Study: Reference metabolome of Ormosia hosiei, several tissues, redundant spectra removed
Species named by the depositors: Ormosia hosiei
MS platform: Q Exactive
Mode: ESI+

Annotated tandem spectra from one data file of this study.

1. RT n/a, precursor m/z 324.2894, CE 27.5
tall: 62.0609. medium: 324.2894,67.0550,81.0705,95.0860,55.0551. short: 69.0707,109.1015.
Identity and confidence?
Lipid NAE 18:2 (C20H37NO2, [M+H]+); chains and positions are not fixed. (p = 0.99).
Peaks: 324.2894 C20H38NO2+ precursor | 109.1015 C8H13+ | 95.0860 C7H11+ | 81.0705 C6H9+ | 69.0707 C5H9+ | 67.0550 C5H7+ | 62.0609 C2H8NO+ | 55.0551 C4H7+

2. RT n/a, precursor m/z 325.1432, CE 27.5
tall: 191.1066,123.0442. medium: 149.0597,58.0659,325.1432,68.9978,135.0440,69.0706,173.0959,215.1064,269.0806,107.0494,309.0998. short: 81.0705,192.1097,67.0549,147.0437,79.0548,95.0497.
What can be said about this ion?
Likely formula C20H20O4 ([M+H]+, ion C20H21O4+). Likely class: Isoflavonoids. (p = 0.95).
Candidates for C20H20O4 [M+H]+, with the chance of each: Phaseollidin, CC(C)=CCc1c(O)ccc2c1OC1c3ccc(O)cc3OCC21, p=8% | Homoedudiol, CC(C)=CCc1cc2c(cc1O)OC1c3ccc(O)cc3OCC21, p=6% | not listed, p=86%
Peaks: 325.1432 C20H21O4+ precursor | 269.0806 C16H13O4+ loss of C4H8 | 215.1064 C14H15O2+ loss of C6H6O2 | 191.1066 C12H15O2+ loss of C8H6O2 | 173.0959 C12H13O+ loss of C8H8O3 | 149.0597 C9H9O2+ loss of C11H12O2 | 147.0437 C9H7O2+ loss of C11H14O2 | 135.0440 C8H7O2+ loss of C12H14O2 | 123.0442 C7H7O2+ | 107.0494 C7H7O+ | 95.0497 C6H7O+ | 81.0705 C6H9+ | 79.0548 C6H7+ | 69.0706 C5H9+ | 68.9978 C3HO2+ | 67.0549 C5H7+

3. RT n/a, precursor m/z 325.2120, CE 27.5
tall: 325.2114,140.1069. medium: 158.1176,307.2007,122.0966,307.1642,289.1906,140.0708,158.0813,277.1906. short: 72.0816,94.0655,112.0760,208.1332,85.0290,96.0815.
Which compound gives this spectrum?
Likely formula C17H28N2O4 ([M+H]+, ion C17H29N2O4+). (p = 0.83).
Peaks: 325.2114 C17H29N2O4+ precursor | 289.1906 C17H25N2O2+ loss of 2 H2O | 277.1906 C16H25N2O2+ loss of CH4O2 | 208.1332 C12H18NO2+ loss of C5H11NO2 | 158.1176 C8H16NO2+ loss of C9H13NO2 | 158.0813 C7H12NO3+ loss of C10H17NO | 140.1069 C8H14NO+ loss of C9H15NO3 | 140.0708 C7H10NO2+ loss of C10H19NO2 | 122.0966 C8H12N+ | 112.0760 C6H10NO+ | 96.0815 C6H10N+ | 94.0655 C6H8N+ | 85.0290 C4H5O2+ | 72.0816 C4H10N+

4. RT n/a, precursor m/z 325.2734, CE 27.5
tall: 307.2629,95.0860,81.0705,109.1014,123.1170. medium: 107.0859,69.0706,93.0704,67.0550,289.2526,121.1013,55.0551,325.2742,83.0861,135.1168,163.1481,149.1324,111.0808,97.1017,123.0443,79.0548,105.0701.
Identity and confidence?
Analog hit: FA 20:2 | [M+H]+ | delta +15.9949 | +O. That gives C20H36O3 ([M+H]+). Probably an extra oxygen (hydroxylated or oxidized form); the site is not known. The link is tentative.
Peaks: 325.2742 C20H37O3+ precursor | 307.2629 C20H35O2+ loss of H2O | 289.2526 C20H33O+ loss of 2 H2O | 163.1481 C12H19+ loss of C8H18O3 | 149.1324 C11H17+ loss of C9H20O3 | 135.1168 C10H15+ loss of C10H22O3 | 123.1170 C9H15+ | 121.1013 C9H13+ | 111.0808 C7H11O+ | 109.1014 C8H13+ | 107.0859 C8H11+ | 105.0701 C8H9+ | 97.1017 C7H13+ | 95.0860 C7H11+ | 93.0704 C7H9+ | 83.0861 C6H11+ | 81.0705 C6H9+ | 79.0548 C6H7+ | 67.0550 C5H7+

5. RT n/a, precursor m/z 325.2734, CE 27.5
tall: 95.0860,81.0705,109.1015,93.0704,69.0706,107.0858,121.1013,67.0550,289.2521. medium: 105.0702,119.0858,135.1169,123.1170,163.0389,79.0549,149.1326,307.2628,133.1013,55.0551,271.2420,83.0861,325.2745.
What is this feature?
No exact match. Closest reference: FA 20:2 ([M+H]+ 309.2788), shifted by +15.9949 (+O). Formula C20H36O3, [M+H]+. Suggests an extra oxygen (hydroxylated or oxidized form). The link is tentative.
Peaks: 325.2745 C20H37O3+ precursor | 307.2628 C20H35O2+ loss of H2O | 289.2521 C20H33O+ loss of 2 H2O | 149.1326 C11H17+ loss of C9H20O3 | 135.1169 C10H15+ loss of C10H22O3 | 133.1013 C10H13+ loss of C10H24O3 | 123.1170 C9H15+ | 121.1013 C9H13+ | 119.0858 C9H11+ | 109.1015 C8H13+ | 107.0858 C8H11+ | 105.0702 C8H9+ | 95.0860 C7H11+ | 93.0704 C7H9+ | 83.0861 C6H11+ | 81.0705 C6H9+ | 79.0549 C6H7+ | 67.0550 C5H7+

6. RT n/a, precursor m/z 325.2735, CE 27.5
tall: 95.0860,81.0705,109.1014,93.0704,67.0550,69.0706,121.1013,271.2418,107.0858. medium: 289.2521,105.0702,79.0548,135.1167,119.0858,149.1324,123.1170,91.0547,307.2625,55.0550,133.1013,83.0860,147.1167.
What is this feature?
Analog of FA 20:3;O2; mass difference -13.9793, +H2 -O. Likely C20H36O3, observed as [M+H]+. Probably a carbonyl reduced to CH2; the site is not known. The formula is firmer than the structure.
Peaks: 289.2521 C20H33O+ loss of 2 H2O | 149.1324 C11H17+ loss of C9H20O3 | 147.1167 C11H15+ loss of C9H22O3 | 135.1167 C10H15+ loss of C10H22O3 | 133.1013 C10H13+ loss of C10H24O3 | 123.1170 C9H15+ | 121.1013 C9H13+ | 119.0858 C9H11+ | 109.1014 C8H13+ | 107.0858 C8H11+ | 105.0702 C8H9+ | 95.0860 C7H11+ | 93.0704 C7H9+ | 91.0547 C7H7+ | 83.0860 C6H11+ | 81.0705 C6H9+ | 79.0548 C6H7+ | 69.0706 C5H9+ | 67.0550 C5H7+ | 55.0550 C4H7+

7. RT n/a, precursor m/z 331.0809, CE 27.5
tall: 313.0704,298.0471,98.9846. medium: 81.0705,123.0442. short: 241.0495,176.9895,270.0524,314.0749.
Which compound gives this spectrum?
Ion formula C17H15O7+; adduct and structure open. (p = 1.00).
Peaks: 313.0704 C17H13O6+ loss of H2O | 298.0471 C16H10O6+• | 241.0495 C14H9O4+ loss of C3H6O3 | 123.0442 C7H7O2+ | 81.0705 C6H9+

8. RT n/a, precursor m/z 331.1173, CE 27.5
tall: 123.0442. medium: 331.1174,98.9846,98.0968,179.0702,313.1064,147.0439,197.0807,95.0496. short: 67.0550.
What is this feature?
Level 3: related to the [M+H]+ ion of Melilitocarpan B, COc1ccc2c(c1O)OCC1c3ccc(O)cc3OC21, with +C2H4O (+44.0262 Da). Ion C18H19O6+, neutral C18H18O6. The scaffold is a hypothesis.
Peaks: 331.1174 C18H19O6+ precursor | 197.0807 C10H13O4+ loss of C8H6O2 | 179.0702 C10H11O3+ loss of C8H8O3 | 147.0439 C9H7O2+ loss of C9H12O4 | 123.0442 C7H7O2+ | 95.0496 C6H7O+

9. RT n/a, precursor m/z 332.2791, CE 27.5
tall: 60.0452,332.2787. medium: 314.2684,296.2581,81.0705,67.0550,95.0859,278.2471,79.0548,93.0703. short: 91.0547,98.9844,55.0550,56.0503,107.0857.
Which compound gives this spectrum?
Likely formula C18H37NO4 ([M+H]+, ion C18H38NO4+). (p = 0.94).
Candidates for C18H37NO4 [M+H]+, with the chance of each: OCC(O)CCCCCCCCCCC1CCC(O)C(CO)N1, p=14% | not listed, p=86%
Peaks: 332.2787 C18H38NO4+ precursor | 314.2684 C18H36NO3+ loss of H2O | 296.2581 C18H34NO2+ loss of 2 H2O | 278.2471 C18H32NO+ loss of 3 H2O | 107.0857 C8H11+ | 95.0859 C7H11+ | 93.0703 C7H9+ | 91.0547 C7H7+ | 81.0705 C6H9+ | 79.0548 C6H7+ | 67.0550 C5H7+ | 60.0452 C2H6NO+ | 56.0503 C3H6N+ | 55.0550 C4H7+

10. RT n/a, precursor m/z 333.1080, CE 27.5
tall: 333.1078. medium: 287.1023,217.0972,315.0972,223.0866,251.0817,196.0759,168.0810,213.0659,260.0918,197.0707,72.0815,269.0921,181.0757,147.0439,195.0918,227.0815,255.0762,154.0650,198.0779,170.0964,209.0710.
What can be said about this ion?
Likely formula C16H16N2O6 ([M+H]+, ion C16H17N2O6+). (p = 0.93).
Peaks: 333.1078 C16H17N2O6+ precursor | 315.0972 C16H15N2O5+ loss of H2O | 287.1023 C15H15N2O4+ loss of CH2O2 | 269.0921 C15H13N2O3+ loss of CH2O2 + H2O | 260.0918 C14H14NO4+ loss of C2H3NO2 | 255.0762 C14H11N2O3+ loss of C2H6O3 | 251.0817 C15H11N2O2+ loss of CH6O4 | 227.0815 C13H11N2O2+ loss of C3H6O4 | 223.0866 C14H11N2O+ loss of C2H6O5 | 217.0972 C12H13N2O2+ loss of C4H4O4 | 213.0659 C12H9N2O2+ loss of C4H8O4 | 209.0710 C13H9N2O+ loss of C3H8O5 | 197.0707 C12H9N2O+ loss of C4H8O5 | 196.0759 C13H10NO+ loss of C3H7NO5 | 195.0918 C13H11N2+ loss of C3H6O6 | 181.0757 C12H9N2+ loss of C4H8O6 | 170.0964 C12H12N+ loss of C4H5NO6 | 168.0810 C12H10N+ loss of C4H7NO6 | 154.0650 C11H8N+ loss of C5H9NO6 | 147.0439 C9H7O2+ loss of C7H10N2O4 | 72.0815 C4H10N+

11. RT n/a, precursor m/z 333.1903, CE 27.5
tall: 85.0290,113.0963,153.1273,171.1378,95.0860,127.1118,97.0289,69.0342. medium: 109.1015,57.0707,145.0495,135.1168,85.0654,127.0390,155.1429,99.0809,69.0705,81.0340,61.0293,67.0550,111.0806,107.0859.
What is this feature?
Ion formula C16H29O7+; adduct and structure open. (p = 1.00).
Peaks: 171.1378 C10H19O2+ loss of C6H10O5 | 155.1429 C10H19O+ loss of C6H10O6 | 153.1273 C10H17O+ loss of C6H12O6 | 145.0495 C6H9O4+ loss of C10H20O3 | 135.1168 C10H15+ loss of C6H14O7 | 127.1118 C8H15O+ | 127.0390 C6H7O3+ | 113.0963 C7H13O+ | 111.0806 C7H11O+ | 109.1015 C8H13+ | 107.0859 C8H11+ | 99.0809 C6H11O+ | 97.0289 C5H5O2+ | 95.0860 C7H11+ | 85.0654 C5H9O+ | 85.0290 C4H5O2+ | 81.0340 C5H5O+ | 69.0705 C5H9+ | 69.0342 C4H5O+ | 67.0550 C5H7+ | 61.0293 C2H5O2+ | 57.0707 C4H9+

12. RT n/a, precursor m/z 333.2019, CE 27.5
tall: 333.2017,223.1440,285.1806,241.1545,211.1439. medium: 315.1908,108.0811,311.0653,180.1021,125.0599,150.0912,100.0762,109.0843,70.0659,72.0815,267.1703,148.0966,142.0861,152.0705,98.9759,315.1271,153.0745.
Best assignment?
Tentative composition C15H29N2O6+. (p = 0.86).
Peaks: 333.2017 C15H29N2O6+ precursor | 315.1908 C15H27N2O5+ loss of H2O | 285.1806 C14H25N2O4+ loss of CH4O2 | 267.1703 C14H23N2O3+ loss of CH6O3 | 241.1545 C12H21N2O3+ loss of C3H8O3 | 223.1440 C12H19N2O2+ loss of C3H10O4 | 211.1439 C11H19N2O2+ loss of C4H10O4 | 180.1021 C10H14NO2+ loss of C5H15NO4 | 152.0705 C8H10NO2+ loss of C7H19NO4 | 150.0912 C9H12NO+ loss of C6H17NO5 | 148.0966 C6H14NO3+ loss of C9H15NO3 | 142.0861 C7H12NO2+ loss of C8H17NO4 | 125.0599 C7H9O2+ | 108.0811 C7H10N+ | 100.0762 C5H10NO+ | 72.0815 C4H10N+ | 70.0659 C4H8N+

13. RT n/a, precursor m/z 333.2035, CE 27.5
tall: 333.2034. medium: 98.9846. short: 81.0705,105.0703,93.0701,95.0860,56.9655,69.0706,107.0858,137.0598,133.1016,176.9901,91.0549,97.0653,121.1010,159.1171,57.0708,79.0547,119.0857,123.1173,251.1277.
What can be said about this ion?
Likely formula C18H30O4 ([M+Na]+, ion C18H30NaO4+). (p = 0.93).
Peaks: 333.2034 C18H30NaO4+ precursor | 159.1171 C12H15+ loss of C6H15NaO4 | 137.0598 C8H9O2+ loss of C10H21NaO2 | 133.1016 C10H13+ | 123.1173 C9H15+ | 121.1010 C9H13+ | 119.0857 C9H11+ | 107.0858 C8H11+ | 105.0703 C8H9+ | 97.0653 C6H9O+ | 95.0860 C7H11+ | 93.0701 C7H9+ | 91.0549 C7H7+ | 81.0705 C6H9+ | 79.0547 C6H7+ | 69.0706 C5H9+ | 57.0708 C4H9+

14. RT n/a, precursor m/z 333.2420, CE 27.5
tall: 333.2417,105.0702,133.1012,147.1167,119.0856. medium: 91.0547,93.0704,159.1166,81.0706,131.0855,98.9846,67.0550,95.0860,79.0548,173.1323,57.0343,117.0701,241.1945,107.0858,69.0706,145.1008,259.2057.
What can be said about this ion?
Ion formula C21H33O3+; adduct and structure open. (p = 0.99).
Peaks: 333.2417 C21H33O3+ precursor | 259.2057 C18H27O+ loss of C3H6O2 | 241.1945 C18H25+ loss of C3H8O3 | 173.1323 C13H17+ loss of C8H16O3 | 159.1166 C12H15+ loss of C9H18O3 | 147.1167 C11H15+ loss of C10H18O3 | 145.1008 C11H13+ loss of C10H20O3 | 133.1012 C10H13+ | 131.0855 C10H11+ | 119.0856 C9H11+ | 117.0701 C9H9+ | 107.0858 C8H11+ | 105.0702 C8H9+ | 95.0860 C7H11+ | 93.0704 C7H9+ | 91.0547 C7H7+ | 81.0706 C6H9+ | 79.0548 C6H7+ | 69.0706 C5H9+ | 67.0550 C5H7+ | 57.0343 C3H5O+

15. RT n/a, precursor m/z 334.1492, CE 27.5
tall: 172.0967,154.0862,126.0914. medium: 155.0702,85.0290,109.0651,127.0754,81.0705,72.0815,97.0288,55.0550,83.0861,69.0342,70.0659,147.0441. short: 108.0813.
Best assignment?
Ion formula C14H24NO8+; adduct and structure open. (p = 1.00).
Peaks: 172.0967 C8H14NO3+ loss of C6H10O5 | 155.0702 C8H11O3+ loss of C6H13NO5 | 154.0862 C8H12NO2+ loss of C6H12O6 | 147.0441 C9H7O2+ loss of C5H17NO6 | 127.0754 C7H11O2+ | 126.0914 C7H12NO+ | 109.0651 C7H9O+ | 108.0813 C7H10N+ | 97.0288 C5H5O2+ | 85.0290 C4H5O2+ | 83.0861 C6H11+ | 81.0705 C6H9+ | 72.0815 C4H10N+ | 70.0659 C4H8N+ | 69.0342 C4H5O+ | 55.0550 C4H7+

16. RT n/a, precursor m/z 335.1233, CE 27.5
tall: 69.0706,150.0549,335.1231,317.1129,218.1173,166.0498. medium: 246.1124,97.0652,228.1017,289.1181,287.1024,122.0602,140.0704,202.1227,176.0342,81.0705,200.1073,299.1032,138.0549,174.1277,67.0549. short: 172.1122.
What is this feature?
Ion formula C16H19N2O6+; adduct and structure open. (p = 0.95).
Peaks: 335.1231 C16H19N2O6+ precursor | 317.1129 C16H17N2O5+ loss of H2O | 299.1032 C16H15N2O4+ loss of 2 H2O | 289.1181 C15H17N2O4+ loss of CH2O2 | 287.1024 C15H15N2O4+ loss of CH4O2 | 246.1124 C14H16NO3+ loss of C2H3NO3 | 228.1017 C14H14NO2+ loss of C2H5NO4 | 218.1173 C13H16NO2+ loss of C3H3NO4 | 202.1227 C13H16NO+ loss of C3H3NO5 | 200.1073 C13H14NO+ loss of C3H5NO5 | 176.0342 C9H6NO3+ loss of C7H13NO3 | 174.1277 C12H16N+ loss of C4H3NO6 | 172.1122 C12H14N+ loss of C4H5NO6 | 166.0498 C8H8NO3+ loss of C8H11NO3 | 150.0549 C8H8NO2+ loss of C8H11NO4 | 140.0704 C7H10NO2+ loss of C9H9NO4 | 138.0549 C7H8NO2+ loss of C9H11NO4 | 122.0602 C7H8NO+ | 97.0652 C6H9O+ | 81.0705 C6H9+ | 69.0706 C5H9+ | 67.0549 C5H7+

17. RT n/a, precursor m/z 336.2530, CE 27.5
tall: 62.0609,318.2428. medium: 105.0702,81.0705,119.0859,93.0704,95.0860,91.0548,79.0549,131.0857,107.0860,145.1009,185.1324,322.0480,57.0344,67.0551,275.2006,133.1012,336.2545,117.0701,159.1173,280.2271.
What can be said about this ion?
Ion formula C20H34NO3+; adduct and structure open. (p = 1.00).
Peaks: 336.2545 C20H34NO3+ precursor | 318.2428 C20H32NO2+ loss of H2O | 280.2271 C17H30NO2+ loss of C3H4O | 275.2006 C18H27O2+ loss of C2H7NO | 159.1173 C12H15+ loss of C8H19NO3 | 145.1009 C11H13+ loss of C9H21NO3 | 133.1012 C10H13+ | 131.0857 C10H11+ | 119.0859 C9H11+ | 117.0701 C9H9+ | 107.0860 C8H11+ | 105.0702 C8H9+ | 95.0860 C7H11+ | 93.0704 C7H9+ | 91.0548 C7H7+ | 81.0705 C6H9+ | 79.0549 C6H7+ | 67.0551 C5H7+ | 62.0609 C2H8NO+ | 57.0344 C3H5O+

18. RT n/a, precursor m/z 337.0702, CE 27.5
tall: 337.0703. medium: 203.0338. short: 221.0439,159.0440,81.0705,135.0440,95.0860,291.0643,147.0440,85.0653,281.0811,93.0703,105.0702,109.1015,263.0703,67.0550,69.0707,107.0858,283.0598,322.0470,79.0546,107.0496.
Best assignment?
Likely formula C19H12O6 ([M+H]+, ion C19H13O6+). (p = 0.98).
Peaks: 337.0703 C19H13O6+ precursor | 322.0470 C18H10O6+• | 291.0643 C18H11O4+ loss of CH2O2 | 283.0598 C16H11O5+ loss of C3H2O | 281.0811 C17H13O4+ loss of C2O2 | 263.0703 C17H11O3+ loss of C2H2O3 | 221.0439 C11H9O5+ loss of C8H4O | 203.0338 C11H7O4+ loss of C8H6O2 | 159.0440 C10H7O2+ loss of C9H6O4 | 147.0440 C9H7O2+ loss of C10H6O4 | 135.0440 C8H7O2+ | 107.0496 C7H7O+

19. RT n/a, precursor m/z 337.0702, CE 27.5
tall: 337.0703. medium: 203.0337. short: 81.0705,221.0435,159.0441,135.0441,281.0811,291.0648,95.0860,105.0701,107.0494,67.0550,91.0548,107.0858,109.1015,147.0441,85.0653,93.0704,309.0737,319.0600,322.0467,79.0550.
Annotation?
Likely formula C19H12O6 ([M+H]+, ion C19H13O6+). (p = 0.98).
Peaks: 337.0703 C19H13O6+ precursor | 322.0467 C18H10O6+• | 319.0600 C19H11O5+ loss of H2O | 291.0648 C18H11O4+ loss of CH2O2 | 281.0811 C17H13O4+ loss of C2O2 | 203.0337 C11H7O4+ loss of C8H6O2 | 159.0441 C10H7O2+ loss of C9H6O4 | 147.0441 C9H7O2+ loss of C10H6O4 | 135.0441 C8H7O2+ | 107.0494 C7H7O+ | 91.0548 C7H7+

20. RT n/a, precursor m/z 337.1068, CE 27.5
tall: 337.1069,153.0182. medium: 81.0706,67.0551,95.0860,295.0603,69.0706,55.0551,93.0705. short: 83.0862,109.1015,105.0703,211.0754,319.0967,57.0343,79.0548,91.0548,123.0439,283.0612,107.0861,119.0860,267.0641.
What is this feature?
Likely formula C20H16O5 ([M+H]+, ion C20H17O5+). (p = 0.90).
Candidates for C20H16O5 [M+H]+, with the chance of each: isoderrone, CC1(C)C=Cc2cc(-c3coc4cc(O)cc(O)c4c3=O)ccc2O1, p=21% | not listed, p=79%
Peaks: 337.1069 C20H17O5+ precursor | 319.0967 C20H15O4+ loss of H2O | 295.0603 C17H11O5+ loss of C3H6 | 283.0612 C16H11O5+ loss of C4H6 | 211.0754 C14H11O2+ loss of C6H6O3 | 153.0182 C7H5O4+ loss of C13H12O | 123.0439 C7H7O2+ | 119.0860 C9H11+ | 107.0861 C8H11+ | 105.0703 C8H9+ | 93.0705 C7H9+ | 91.0548 C7H7+ | 81.0706 C6H9+ | 79.0548 C6H7+ | 69.0706 C5H9+ | 67.0551 C5H7+ | 57.0343 C3H5O+ | 55.0551 C4H7+

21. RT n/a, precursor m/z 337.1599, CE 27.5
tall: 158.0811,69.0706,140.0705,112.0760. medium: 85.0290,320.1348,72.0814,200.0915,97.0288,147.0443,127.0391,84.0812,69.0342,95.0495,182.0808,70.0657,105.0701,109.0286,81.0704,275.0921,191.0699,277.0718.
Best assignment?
Likely formula C13H21NO8 ([M+NH4]+, ion C13H25N2O8+). (p = 0.96).
Peaks: 320.1348 C13H22NO8+ loss of NH3 | 200.0915 C9H14NO4+ loss of C4H11NO4 | 191.0699 C11H11O3+ loss of C2H14N2O5 | 182.0808 C9H12NO3+ loss of C4H13NO5 | 158.0811 C7H12NO3+ loss of C6H13NO5 | 147.0443 C9H7O2+ loss of C4H18N2O6 | 140.0705 C7H10NO2+ loss of C6H15NO6 | 127.0391 C6H7O3+ | 112.0760 C6H10NO+ | 109.0286 C6H5O2+ | 105.0701 C8H9+ | 97.0288 C5H5O2+ | 95.0495 C6H7O+ | 85.0290 C4H5O2+ | 84.0812 C5H10N+ | 81.0704 C6H9+ | 72.0814 C4H10N+ | 70.0657 C4H8N+ | 69.0706 C5H9+ | 69.0342 C4H5O+

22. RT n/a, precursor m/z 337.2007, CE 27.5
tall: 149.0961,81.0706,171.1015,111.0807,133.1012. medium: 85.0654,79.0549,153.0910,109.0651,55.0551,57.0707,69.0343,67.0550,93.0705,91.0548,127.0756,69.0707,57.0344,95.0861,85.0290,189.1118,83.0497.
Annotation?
Likely formula C19H28O5 ([M+H]+, ion C19H29O5+). (p = 0.93).
Peaks: 189.1118 C9H17O4+ loss of C10H12O | 171.1015 C9H15O3+ loss of C10H14O2 | 153.0910 C9H13O2+ loss of C10H16O3 | 149.0961 C10H13O+ loss of C9H16O4 | 133.1012 C10H13+ | 127.0756 C7H11O2+ | 111.0807 C7H11O+ | 109.0651 C7H9O+ | 95.0861 C7H11+ | 93.0705 C7H9+ | 91.0548 C7H7+ | 85.0654 C5H9O+ | 85.0290 C4H5O2+ | 83.0497 C5H7O+ | 81.0706 C6H9+ | 79.0549 C6H7+ | 69.0707 C5H9+ | 69.0343 C4H5O+ | 67.0550 C5H7+ | 57.0707 C4H9+ | 57.0344 C3H5O+ | 55.0551 C4H7+

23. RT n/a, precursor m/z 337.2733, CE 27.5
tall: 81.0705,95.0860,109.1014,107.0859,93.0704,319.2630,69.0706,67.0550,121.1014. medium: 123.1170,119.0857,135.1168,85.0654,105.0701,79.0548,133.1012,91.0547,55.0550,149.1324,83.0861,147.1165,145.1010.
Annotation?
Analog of FA 20:3;O2; mass difference -1.9793, +CH2 -O. Formula C21H36O3, [M+H]+. Treat the relationship as a lead only.
Peaks: 149.1324 C11H17+ loss of C10H20O3 | 147.1165 C11H15+ loss of C10H22O3 | 145.1010 C11H13+ loss of C10H24O3 | 135.1168 C10H15+ | 133.1012 C10H13+ | 123.1170 C9H15+ | 121.1014 C9H13+ | 119.0857 C9H11+ | 109.1014 C8H13+ | 107.0859 C8H11+ | 105.0701 C8H9+ | 95.0860 C7H11+ | 93.0704 C7H9+ | 91.0547 C7H7+ | 83.0861 C6H11+ | 81.0705 C6H9+ | 79.0548 C6H7+ | 69.0706 C5H9+ | 67.0550 C5H7+ | 55.0550 C4H7+

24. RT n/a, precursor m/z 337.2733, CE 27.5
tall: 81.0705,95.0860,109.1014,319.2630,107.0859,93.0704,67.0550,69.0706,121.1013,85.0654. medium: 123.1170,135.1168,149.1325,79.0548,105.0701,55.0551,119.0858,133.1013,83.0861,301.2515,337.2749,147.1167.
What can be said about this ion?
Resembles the [M+H]+ spectrum of FA 20:2 (m/z 309.2788); the precursor differs by +CO. That gives C21H36O3 ([M+H]+). The link is tentative.
Peaks: 337.2749 C21H37O3+ precursor | 319.2630 C21H35O2+ loss of H2O | 149.1325 C11H17+ loss of C10H20O3 | 147.1167 C11H15+ loss of C10H22O3 | 135.1168 C10H15+ | 133.1013 C10H13+ | 123.1170 C9H15+ | 121.1013 C9H13+ | 119.0858 C9H11+ | 109.1014 C8H13+ | 107.0859 C8H11+ | 105.0701 C8H9+ | 95.0860 C7H11+ | 93.0704 C7H9+ | 85.0654 C5H9O+ | 83.0861 C6H11+ | 81.0705 C6H9+ | 79.0548 C6H7+ | 67.0550 C5H7+

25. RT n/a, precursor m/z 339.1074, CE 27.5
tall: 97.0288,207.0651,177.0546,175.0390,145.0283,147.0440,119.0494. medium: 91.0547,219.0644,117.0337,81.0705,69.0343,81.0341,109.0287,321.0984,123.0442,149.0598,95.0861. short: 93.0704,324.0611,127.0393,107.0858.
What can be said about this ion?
Ion formula C16H19O8+; adduct and structure open. (p = 1.00).
Peaks: 321.0984 C16H17O7+ loss of H2O | 219.0644 C12H11O4+ loss of C4H8O4 | 207.0651 C11H11O4+ loss of C5H8O4 | 177.0546 C10H9O3+ loss of C6H10O5 | 175.0390 C10H7O3+ loss of C6H12O5 | 149.0598 C9H9O2+ loss of C7H10O6 | 147.0440 C9H7O2+ loss of C7H12O6 | 145.0283 C9H5O2+ loss of C7H14O6 | 127.0393 C6H7O3+ | 123.0442 C7H7O2+ | 119.0494 C8H7O+ | 117.0337 C8H5O+ | 109.0287 C6H5O2+ | 107.0858 C8H11+ | 97.0288 C5H5O2+ | 95.0861 C7H11+ | 93.0704 C7H9+ | 91.0547 C7H7+ | 81.0705 C6H9+ | 81.0341 C5H5O+ | 69.0343 C4H5O+
